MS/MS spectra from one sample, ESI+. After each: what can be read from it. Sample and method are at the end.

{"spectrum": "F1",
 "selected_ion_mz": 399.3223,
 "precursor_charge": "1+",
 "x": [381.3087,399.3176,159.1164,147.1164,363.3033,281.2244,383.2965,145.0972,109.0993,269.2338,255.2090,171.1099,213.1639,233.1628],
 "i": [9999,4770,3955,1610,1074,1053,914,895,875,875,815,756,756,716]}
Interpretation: Ion formula probably C22H43N2O4+. RT 280 s.
Peak formulas, by exact mass: 145.0972 C6H13N2O2+; 147.1164 C11H15+; 159.1164 C12H15+; 213.1639 C16H21+; 255.2090 C19H27+; 363.3033 C22H39N2O2+ (2 H2O lost); 381.3087 C22H41N2O3+ (H2O lost); 399.3176 C22H43N2O4+ (precursor)

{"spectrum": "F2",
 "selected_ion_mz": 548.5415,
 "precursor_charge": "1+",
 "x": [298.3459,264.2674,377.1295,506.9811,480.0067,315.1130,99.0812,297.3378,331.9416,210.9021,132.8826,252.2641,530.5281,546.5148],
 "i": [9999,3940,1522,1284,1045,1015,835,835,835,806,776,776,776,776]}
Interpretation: Ion formula probably C36H70NO2+. RT 628 s.
Peak formulas, by exact mass: 99.0812 C6H11O+; 264.2674 C18H34N+; 298.3459 C20H44N+; 530.5281 C36H68NO+ (H2O lost)

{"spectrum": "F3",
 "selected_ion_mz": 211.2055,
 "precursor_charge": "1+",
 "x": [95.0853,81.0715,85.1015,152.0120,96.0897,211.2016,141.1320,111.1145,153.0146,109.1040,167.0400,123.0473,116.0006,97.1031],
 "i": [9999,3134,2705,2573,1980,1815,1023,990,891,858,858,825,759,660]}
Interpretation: The ion is C14H27O+. RT 410 s.
Peak formulas, by exact mass: 85.1015 C6H13+; 95.0853 C7H11+

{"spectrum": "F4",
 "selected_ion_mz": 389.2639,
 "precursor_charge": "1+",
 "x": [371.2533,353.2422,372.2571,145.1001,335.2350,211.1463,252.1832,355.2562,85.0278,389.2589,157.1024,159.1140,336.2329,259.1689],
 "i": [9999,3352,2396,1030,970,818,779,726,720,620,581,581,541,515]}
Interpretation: Ion C19H37N2O6+; neutral C19H36N2O6, RDBE 3; structure open. RT 270 s.
Peak formulas, by exact mass: 85.0278 C4H5O2+; 145.1001 C11H13+; 157.1024 C12H13+; 159.1140 C7H15N2O2+; 259.1689 C17H23O2+; 335.2350 C19H31N2O3+ (3 H2O lost); 353.2422 C19H33N2O4+ (2 H2O lost); 371.2533 C19H35N2O5+ (H2O lost)

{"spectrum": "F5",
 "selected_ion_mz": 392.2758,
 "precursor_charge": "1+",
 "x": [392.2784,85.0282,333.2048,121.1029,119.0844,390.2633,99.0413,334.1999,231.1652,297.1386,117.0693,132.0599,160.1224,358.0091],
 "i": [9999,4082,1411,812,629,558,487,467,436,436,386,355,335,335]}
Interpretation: The ion is C21H39NNaO4+. This ion alone may not settle the call. RT 316 s.
Peak formulas, by exact mass: 85.0282 C4H5O2+; 99.0413 C3H8NaO2+; 117.0693 C9H9+; 333.2048 C18H30NaO4+ (C3H9N lost); 334.1999 C17H29NNaO4+ (C4H10 lost); 392.2784 C21H39NNaO4+ (precursor)

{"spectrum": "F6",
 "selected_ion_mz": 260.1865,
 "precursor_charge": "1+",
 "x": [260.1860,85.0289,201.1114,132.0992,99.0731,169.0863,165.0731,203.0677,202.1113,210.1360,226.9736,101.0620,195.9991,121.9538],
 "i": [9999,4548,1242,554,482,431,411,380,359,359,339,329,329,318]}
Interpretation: The ion is C13H26NO4+. RT 157 s.
Peak formulas, by exact mass: 85.0289 C4H5O2+; 201.1114 C10H17O4+ (C3H9N lost); 260.1860 C13H26NO4+ (precursor)

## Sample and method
Organism: Homo sapiens
Instrument: impact
Method: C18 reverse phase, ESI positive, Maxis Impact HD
Time: day 2
Clinical group: healthy
Material: feces
Extract: ethanol-water (9:1)
Project: Malawi Legume Study
